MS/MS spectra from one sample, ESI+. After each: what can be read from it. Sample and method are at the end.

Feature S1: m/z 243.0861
ABUNDANT [over 30%] | 179.070 [C10H11O3+ loss of CH2O2 + H2O]
LESS ABUNDANT [5 to 30%] | 137.060 [C8H9O2+], 155.070 [C8H11O3+ loss of C3H4O3], 165.054 [C9H9O3+ loss of C2H6O3], 180.074, 183.065 [C9H11O4+ loss of C2H4O2], 197.081 [C10H13O4+ loss of CH2O2]
LOW ABUNDANCE [up to 5%] | 95.049, 109.064, 123.044, 207.064
Ion C11H15O6+, likely [M+H]+ of C11H14O6; structure open. Observed at 192 s.

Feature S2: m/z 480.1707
ABUNDANT [over 30%] | 69.034 [C4H5O+], 85.028 [C4H5O2+], 87.044 [C4H7O2+], 97.028 [C5H5O2+], 115.039 [C5H7O3+], 169.049 [C8H9O4+]
LESS ABUNDANT [5 to 30%] | 125.060 [C7H9O2+], 133.049 [C5H9O4+], 150.076 [C5H12NO4+], 151.039 [C8H7O3+]
LOW ABUNDANCE [up to 5%] | 57.034, 145.050, 162.076, 247.061
Ion C19H30NO13+, likely [M+NH4]+ of C19H26O13; structure open. Observed at 194 s.

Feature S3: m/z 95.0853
ABUNDANT [over 30%] | 67.054 [C5H7+ loss of C2H4], 95.085 [C7H11+ precursor]
LESS ABUNDANT [5 to 30%] | 55.054 [C4H7+ loss of C3H4], 60.907, 68.049, 77.005, 77.023, 77.038, 93.069
LOW ABUNDANCE [up to 5%] | 58.983
Composition C7H11+; not identified further. Observed at 196 s.

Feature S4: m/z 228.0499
ABUNDANT [over 30%] | 95.013 [C5H3O2+], 182.045 [C8H8NO4+ loss of CH2O2]
LESS ABUNDANT [5 to 30%] | 70.029 [C3H4NO+], 112.039 [C5H6NO2+], 128.950, 145.930, 149.060, 163.940, 164.034 [C8H6NO3+ loss of CH2O2 + H2O], 167.070, 210.040 [C9H8NO5+ loss of H2O]
LOW ABUNDANCE [up to 5%] | 101.965, 138.055, 183.049
Ion C9H10NO6+, likely [M+H]+ of C9H9NO6; structure open. Class: Carboxylic acids and derivatives. Observed at 197 s.
Chance of each structure for C9H9NO6 [M+H]+: 2-(furan-2-carbonylamino)butanedioic acid, O=C(O)CC(NC(=O)c1ccco1)C(=O)O (in silico) (18%) | none of these (82%)

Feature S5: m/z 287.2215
ABUNDANT [over 30%] | 69.070 [C5H9+], 107.049 [C7H7O+], 111.117 [C8H15+], 119.085 [C9H11+]
LESS ABUNDANT [5 to 30%] | 51.921, 63.000, 75.044 [C3H7O2+], 98.984, 135.080 [C9H11O+], 160.976, 174.221
[M+H]+ of C16H30O4: 2,2,4-Trimethyl-1,3-pentadienol diisobutyrate, CC(C)C(=O)OCC(C)(C)C(OC(=O)C(C)C)C(C)C. Class: Carboxylic acids and derivatives. Observed at 198 s.
Chance of each structure for C16H30O4 [M+H]+: 2,2,4-Trimethyl-1,3-pentadienol diisobutyrate, CC(C)C(=O)OCC(C)(C)C(OC(=O)C(C)C)C(C)C (94%) | none of these (6%)

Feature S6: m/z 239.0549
ABUNDANT [over 30%] | 59.049 [C3H7O+], 105.033 [C7H5O+], 163.075
LESS ABUNDANT [5 to 30%] | 89.060, 91.054 [C7H7+], 107.049 [C7H7O+], 119.049 [C8H7O+], 119.086, 147.044 [C9H7O2+ loss of C2H4O4], 149.060 [C9H9O2+ loss of C2H2O4], 175.039 [C10H7O3+ loss of CH2O2 + H2O], 177.055 [C10H9O3+ loss of CH2O3], 193.049 [C10H9O4+ loss of CH2O2]
LOW ABUNDANCE [up to 5%] | 221.084
Ion C11H11O6+, likely [M+H]+ of C11H10O6; structure open. Observed at 200 s.
Chance of each structure for C11H10O6 [M+H]+: 2-benzoyl-2-hydroxybutanedioic acid, O=C(O)CC(O)(C(=O)O)C(=O)c1ccccc1 (30%) | 2-hydroxy-4-oxo-2-phenylpentanedioic acid, O=C(O)C(=O)CC(O)(C(=O)O)c1ccccc1 (3%) | none of these (67%)

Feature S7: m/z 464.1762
ABUNDANT [over 30%] | 69.034 [C4H5O+], 85.028 [C4H5O2+], 87.044 [C4H7O2+], 97.028 [C5H5O2+], 115.039 [C5H7O3+]
LESS ABUNDANT [5 to 30%] | 57.034 [C3H5O+], 107.049 [C7H7O+], 127.039 [C6H7O3+], 131.049 [C9H7O+], 133.049 [C5H9O4+], 149.060 [C9H9O2+], 150.076 [C5H12NO4+], 231.065 [C13H11O4+]
LOW ABUNDANCE [up to 5%] | 91.054
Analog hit: osmanthuside H | OCC1(O)COC(OCC2OC(OCCc3ccc(O)cc3)C(O)C(O)C2O)C1O | [M+NH4]+ | delta +13.9793 | +O -H2. Likely C19H26O12, observed as [M+NH4]+. The formula is firmer than the structure. Observed at 200 s.

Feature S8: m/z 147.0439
ABUNDANT [over 30%] | 119.049 [C8H7O+ loss of CO]
LESS ABUNDANT [5 to 30%] | 91.054 [C7H7+ loss of C2O2], 100.076, 120.052, 147.044 [C9H7O2+ precursor]
LOW ABUNDANCE [up to 5%] | 68.997, 82.065, 83.049, 96.961, 101.059, 128.950
Composition C9H7O2+; not identified further. May be an in-source fragment. Observed at 203 s.

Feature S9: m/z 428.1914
ABUNDANT [over 30%] | 137.060 [C8H9O2+], 203.070 [C12H11O3+]
LESS ABUNDANT [5 to 30%] | 98.984, 147.044 [C9H7O2+], 149.059 [C9H9O2+], 161.059 [C10H9O2+], 162.068, 180.995, 221.080 [C12H13O4+]
LOW ABUNDANCE [up to 5%] | 133.065, 153.055 [C8H9O3+], 208.990, 285.110, 325.035
Ion C20H30NO9+, likely [M+NH4]+ of C20H26O9; structure open. Observed at 205 s.
Chance of each structure for C20H26O9 [M+NH4]+: COc1cc(C(O)C(CO)Oc2ccc(C(O)C(O)CO)cc2OC)ccc1O (49%) | none of these (51%)

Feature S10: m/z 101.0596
ABUNDANT [over 30%] | 55.054 [C4H7+ loss of CH2O2], 56.965, 59.049 [C3H7O+ loss of C2H2O], 70.013, 74.096, 83.049 [C5H7O+ loss of H2O], 101.059 [C5H9O2+ precursor]
LESS ABUNDANT [5 to 30%] | 58.065, 59.060, 61.007, 73.028 [C3H5O2+ loss of C2H4], 74.060, 79.018, 83.085
Composition C5H9O2+; not identified further. May be an in-source fragment. Observed at 211 s.

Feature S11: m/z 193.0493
ABUNDANT [over 30%] | 59.049, 119.049 [C8H7O+ loss of C2H2O3], 147.044 [C9H7O2+ loss of CH2O2], 193.049 [C10H9O4+ precursor]
LESS ABUNDANT [5 to 30%] | 107.960, 133.064, 148.047, 151.949, 161.059, 175.039 [C10H7O3+ loss of H2O]
LOW ABUNDANCE [up to 5%] | 105.070 [C8H9+ loss of C2O4], 133.028, 135.044 [C8H7O2+ loss of C2H2O2], 175.148
Ion C10H9O4+, likely [M+H]+ of C10H8O4; structure open. Observed at 220 s.

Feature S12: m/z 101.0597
ABUNDANT [over 30%] | 55.055 [C4H7+ loss of CH2O2], 56.965, 59.049 [C3H7O+ loss of C2H2O], 83.049 [C5H7O+ loss of H2O], 101.060 [C5H9O2+ precursor]
LESS ABUNDANT [5 to 30%] | 58.065, 60.044, 61.007, 70.013, 74.060, 74.096, 79.018, 83.086
LOW ABUNDANCE [up to 5%] | 60.958
Composition C5H9O2+; not identified further. May be an in-source fragment. Observed at 233 s.

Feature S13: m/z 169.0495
ABUNDANT [over 30%] | 141.054 [C7H9O3+ loss of CO], 169.049 [C8H9O4+ precursor]
LESS ABUNDANT [5 to 30%] | 81.070 [C6H9+ loss of C2O4], 93.070, 95.085, 96.961, 107.085, 107.960, 109.028 [C6H5O2+ loss of C2H4O2], 109.101, 123.117, 128.951, 133.101, 151.039 [C8H7O3+ loss of H2O]
Ion C8H9O4+, likely [M+H]+ of C8H8O4; structure open. Observed at 233 s.
Chance of each structure for C8H8O4 [M+H]+: 2,6-Dimethoxyquinone, COC1=CC(=O)C=C(OC)C1=O (16%) | 2,5-Dimethoxy-1,4-benzoquinone, COC1=CC(=O)C(OC)=CC1=O (10%) | 4,5-dimethoxycyclohexa-3,5-diene-1,2-dione, COC1=CC(=O)C(=O)C=C1OC (4%) | 3,5-dimethoxycyclohexa-3,5-diene-1,2-dione, COC1=CC(=O)C(=O)C(OC)=C1 (4%) | none of these (66%)

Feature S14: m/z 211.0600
ABUNDANT [over 30%] | 59.049 [C3H7O+], 119.049 [C8H7O+ loss of C2H4O4], 140.047 [C7H8O3+•], 147.044 [C9H7O2+ loss of CH2O2 + H2O], 149.060 [C9H9O2+ loss of CH2O3], 167.070 [C9H11O3+ loss of CO2]
LESS ABUNDANT [5 to 30%] | 91.054 [C7H7+], 95.049 [C6H7O+], 105.034 [C7H5O+], 107.049 [C7H7O+], 123.044 [C7H7O2+ loss of C3H4O3], 155.070 [C8H11O3+ loss of C2O2], 183.065 [C9H11O4+ loss of CO], 193.050 [C10H9O4+ loss of H2O]
Composition C10H11O5+; not identified further. Observed at 235 s.

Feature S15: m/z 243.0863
ABUNDANT [over 30%] | 140.047 [C7H8O3+•], 155.070 [C8H11O3+ loss of C3H4O3], 181.049 [C9H9O4+ loss of C2H6O2], 193.049 [C10H9O4+ loss of CH6O2], 207.065 [C11H11O4+ loss of 2 H2O]
LESS ABUNDANT [5 to 30%] | 95.049 [C6H7O+], 123.044 [C7H7O2+], 133.028 [C8H5O2+], 137.060 [C8H9O2+], 165.055 [C9H9O3+ loss of C2H6O3], 179.071 [C10H11O3+ loss of CH2O2 + H2O], 180.041 [C9H8O4+•], 182.053, 195.065 [C10H11O4+ loss of CH4O2]
Ion C11H15O6+, likely [M+H]+ of C11H14O6; structure open. Class: Organooxygen compounds. Observed at 237 s.
Chance of each structure for C11H14O6 [M+H]+: 2,3-dihydroxy-1-(4-hydroxy-3,5-dimethoxyphenyl)propan-1-one, COc1cc(C(=O)C(O)CO)cc(OC)c1O (48%) | methyl 2-hydroxy-2-(4-hydroxy-3,5-dimethoxyphenyl)acetate, COC(=O)C(O)c1cc(OC)c(O)c(OC)c1 (4%) | none of these (48%)

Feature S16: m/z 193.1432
ABUNDANT [over 30%] | 59.049 [C3H7O+]
LESS ABUNDANT [5 to 30%] | 107.960, 119.049, 147.044, 161.060
LOW ABUNDANCE [up to 5%] | 57.034, 105.070, 133.065, 135.044, 151.950, 175.148
Ion C9H21O4+, likely [M+H]+ of C9H20O4; structure open. Class: Organooxygen compounds. Observed at 254 s.
Chance of each structure for C9H20O4 [M+H]+: 2-[2-(2-hydroxypropoxy)propoxy]propan-1-ol, CC(O)COC(C)COC(C)CO (26%) | 3-[3-(3-hydroxypropoxy)propoxy]propan-1-ol, OCCCOCCCOCCCO (3%) | none of these (71%)

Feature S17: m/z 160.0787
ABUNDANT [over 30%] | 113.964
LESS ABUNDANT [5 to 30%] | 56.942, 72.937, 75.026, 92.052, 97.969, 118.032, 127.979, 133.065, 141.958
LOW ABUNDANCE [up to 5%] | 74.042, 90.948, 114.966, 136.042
No annotation. Observed at 272 s.

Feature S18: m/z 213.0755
ABUNDANT [over 30%] | 84.960, 154.966, 167.033 [C8H7O4+ loss of C2H6O], 195.064 [C10H11O4+ loss of H2O]
LESS ABUNDANT [5 to 30%] | 81.033 [C5H5O+], 89.059 [C4H9O2+], 107.049 [C7H7O+], 109.028 [C6H5O2+], 113.940, 125.059 [C7H9O2+ loss of C3H4O3], 126.972, 141.055 [C7H9O3+ loss of C3H4O2], 151.039 [C8H7O3+ loss of C2H6O2], 167.071 [C9H11O3+ loss of CH2O2]
Ion C10H13O5+, likely [M+H]+ of C10H12O5; structure open. Class: Organooxygen compounds. Observed at 274 s.

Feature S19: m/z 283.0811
ABUNDANT [over 30%] | 97.028 [C5H5O2+], 121.028 [C7H5O2+]
LESS ABUNDANT [5 to 30%] | 85.028 [C4H5O2+], 151.039 [C8H7O3+], 175.827, 194.778, 195.981, 213.888, 218.867
Composition C13H15O7+; not identified further. Observed at 278 s.

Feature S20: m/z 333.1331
ABUNDANT [over 30%] | 137.059 [C8H9O2+], 167.070 [C9H11O3+]
LESS ABUNDANT [5 to 30%] | 149.060 [C9H9O2+]
LOW ABUNDANCE [up to 5%] | 105.033, 150.062, 168.073, 209.973, 249.881, 271.098
Composition C18H21O6+; not identified further. Observed at 278 s.

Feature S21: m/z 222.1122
ABUNDANT [over 30%] | 107.049 [C7H7O+], 149.023 [C8H5O3+ loss of C4H11N]
LESS ABUNDANT [5 to 30%] | 98.060 [C5H8NO+], 116.071 [C5H10NO2+], 177.054 [C10H9O3+ loss of C2H7N], 222.112 [C12H16NO3+ precursor]
LOW ABUNDANCE [up to 5%] | 88.076 [C4H10NO+], 121.064
Composition C12H16NO3+; not identified further. Observed at 280 s.

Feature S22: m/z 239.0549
ABUNDANT [over 30%] | 105.033 [C7H5O+], 163.075
LESS ABUNDANT [5 to 30%] | 59.049 [C3H7O+], 89.060, 91.054 [C7H7+], 103.075, 149.059 [C9H9O2+ loss of C2H2O4], 166.979, 177.054 [C10H9O3+ loss of CH2O3], 196.990, 203.034 [C11H7O4+ loss of 2 H2O], 221.044 [C11H9O5+ loss of H2O]
LOW ABUNDANCE [up to 5%] | 162.970, 181.017
Ion C11H11O6+, likely [M+H]+ of C11H10O6; structure open. Observed at 281 s.
Chance of each structure for C11H10O6 [M+H]+: 2-benzoyl-2-hydroxybutanedioic acid, O=C(O)CC(O)(C(=O)O)C(=O)c1ccccc1 (14%) | none of these (86%)

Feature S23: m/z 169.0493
ABUNDANT [over 30%] | 109.028 [C6H5O2+ loss of C2H4O2], 141.054 [C7H9O3+ loss of CO], 169.049 [C8H9O4+ precursor]
LESS ABUNDANT [5 to 30%] | 81.033 [C5H5O+ loss of C3H4O3], 81.070 [C6H9+ loss of C2O4], 93.070, 107.085, 109.101, 123.044 [C7H7O2+ loss of CH2O2], 123.117, 126.031 [C6H6O3+•], 128.951, 133.101, 154.026
Ion C8H9O4+, likely [M+H]+ of C8H8O4; structure open. Observed at 282 s.
Chance of each structure for C8H8O4 [M+H]+: 2,6-Dimethoxyquinone, COC1=CC(=O)C=C(OC)C1=O (16%) | 2,5-Dimethoxy-1,4-benzoquinone, COC1=CC(=O)C(OC)=CC1=O (10%) | 4,5-dimethoxycyclohexa-3,5-diene-1,2-dione, COC1=CC(=O)C(=O)C=C1OC (4%) | 3,5-dimethoxycyclohexa-3,5-diene-1,2-dione, COC1=CC(=O)C(=O)C(OC)=C1 (4%) | none of these (66%)

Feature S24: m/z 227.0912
ABUNDANT [over 30%] | 145.929, 167.070 [C9H11O3+ loss of C2H4O2], 177.054 [C10H9O3+ loss of CH6O2]
LESS ABUNDANT [5 to 30%] | 55.935, 96.961, 101.965, 105.935, 113.964, 121.065 [C8H9O+], 128.950, 149.060 [C9H9O2+ loss of C2H6O3], 159.044 [C10H7O2+ loss of CH8O3], 163.940, 209.080 [C11H13O4+ loss of H2O]
Ion C11H15O5+, likely [M+H]+ of C11H14O5; structure open. Observed at 286 s.

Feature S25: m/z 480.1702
ABUNDANT [over 30%] | 97.028 [C5H5O2+], 247.060 [C13H11O5+]
LESS ABUNDANT [5 to 30%] | 151.039 [C8H7O3+], 181.050 [C9H9O4+]
LOW ABUNDANCE [up to 5%] | 219.066 [C12H11O4+], 239.214, 248.065, 274.214, 333.224
Ion C19H30NO13+, likely [M+NH4]+ of C19H26O13; structure open. Class: Tannins. Observed at 287 s.
Chance of each structure for C19H26O13 [M+NH4]+: COc1cc(C(=O)OCC2(O)COC(OCC3OC(O)C(O)C(O)C3O)C2O)ccc1O (23%) | none of these (77%)

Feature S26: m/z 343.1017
ABUNDANT [over 30%] | 181.049 [C9H9O4+]
LESS ABUNDANT [5 to 30%] | 75.026, 98.983, 101.023 [C4H5O3+], 105.033 [C7H5O+], 140.046, 163.075 [C10H11O2+]
LOW ABUNDANCE [up to 5%] | 52.024, 53.070, 62.945, 81.033, 199.082, 299.723
Tentative composition C15H19O9+. Observed at 291 s.
Chance of each structure for C15H20O10 [M+H-H2O]+: COc1cc(C(=O)OCC2OC(O)C(O)C(O)C2O)cc(OC)c1O (40%) | none of these (60%)

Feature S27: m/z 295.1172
ABUNDANT [over 30%] | 157.050 [C7H9O4+]
LESS ABUNDANT [5 to 30%] | 115.039 [C5H7O3+], 129.018 [C5H5O4+], 149.024 [C8H5O3+], 158.052
LOW ABUNDANCE [up to 5%] | 79.897, 105.018, 194.780, 217.097, 219.104
Composition C15H19O6+; not identified further. Another ion of the same compound would help confirm this. Observed at 295 s.

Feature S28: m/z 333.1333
ABUNDANT [over 30%] | 137.060 [C8H9O2+], 167.070 [C9H11O3+]
LESS ABUNDANT [5 to 30%] | 149.060 [C9H9O2+], 168.073
LOW ABUNDANCE [up to 5%] | 58.042, 79.946, 107.049, 138.063, 150.064, 179.939, 220.005
Composition C18H21O6+; not identified further. Observed at 301 s.

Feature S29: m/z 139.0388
ABUNDANT [over 30%] | 84.960, 98.961, 111.044 [C6H7O2+ loss of CO], 139.039 [C7H7O3+ precursor]
LESS ABUNDANT [5 to 30%] | 56.965, 65.039 [C5H5+ loss of C2H2O3], 69.070, 83.049 [C5H7O+ loss of C2O2], 83.085, 93.033 [C6H5O+ loss of CH2O2], 93.070, 95.049 [C6H7O+ loss of CO2], 121.028 [C7H5O2+ loss of H2O], 121.101
Composition C7H7O3+; not identified further. Observed at 310 s.

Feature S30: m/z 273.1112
ABUNDANT [over 30%] | 107.049 [C7H7O+], 137.059 [C8H9O2+], 209.961, 232.977
LESS ABUNDANT [5 to 30%] | 147.044 [C9H7O2+], 149.060 [C9H9O2+], 181.065 [C13H9O+ loss of C3H8O3], 213.091 [C14H13O2+ loss of C2H4O2], 227.972, 241.086 [C15H13O3+ loss of CH4O]
LOW ABUNDANCE [up to 5%] | 119.049 [C8H7O+], 209.060 [C14H9O2+ loss of C2H8O2], 245.045, 273.108
Composition C16H17O4+; not identified further. Observed at 332 s.

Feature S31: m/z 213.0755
ABUNDANT [over 30%] | 84.960, 107.049 [C7H7O+], 135.044 [C8H7O2+ loss of C2H6O3], 140.046 [C7H8O3+•], 154.966, 155.070 [C8H11O3+ loss of C2H2O2], 163.039 [C9H7O3+ loss of CH6O2], 167.070 [C9H11O3+ loss of CH2O2], 195.091
LESS ABUNDANT [5 to 30%] | 81.033 [C5H5O+], 95.049 [C6H7O+], 126.972, 151.039 [C8H7O3+ loss of C2H6O2], 195.065 [C10H11O4+ loss of H2O]
Ion C10H13O5+, likely [M+H]+ of C10H12O5; structure open. Observed at 360 s.
Chance of each structure for C10H12O5 [M+H]+: Danielone, COc1cc(C(=O)CO)cc(OC)c1O (34%) | none of these (66%)

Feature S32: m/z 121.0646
ABUNDANT [over 30%] | 84.960, 93.070 [C7H9+ loss of CO], 121.065 [C8H9O+ precursor]
LESS ABUNDANT [5 to 30%] | 77.038 [C6H5+ loss of C2H4O], 91.054 [C7H7+ loss of CH2O], 95.049 [C6H7O+ loss of C2H2], 103.054 [C8H7+ loss of H2O], 104.009
LOW ABUNDANCE [up to 5%] | 56.965, 79.054, 85.945, 94.073, 103.955, 117.959
Composition C8H9O+; not identified further. Observed at 363 s.

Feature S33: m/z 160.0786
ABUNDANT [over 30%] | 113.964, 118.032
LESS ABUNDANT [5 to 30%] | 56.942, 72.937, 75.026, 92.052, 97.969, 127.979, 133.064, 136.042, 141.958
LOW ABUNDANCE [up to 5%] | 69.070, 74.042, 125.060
No confident match or formula. Observed at 369 s.

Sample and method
Organisms in the study include: Aspergillaceae sp., Meruliaceae sp.
Mass spectrometer: Q Exactive Plus
Extract: 50/50 methanol/water
Material: unwetted wood shavings
Dataset: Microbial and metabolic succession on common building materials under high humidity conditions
Keywords: metabolomics, built environment, wood
Repository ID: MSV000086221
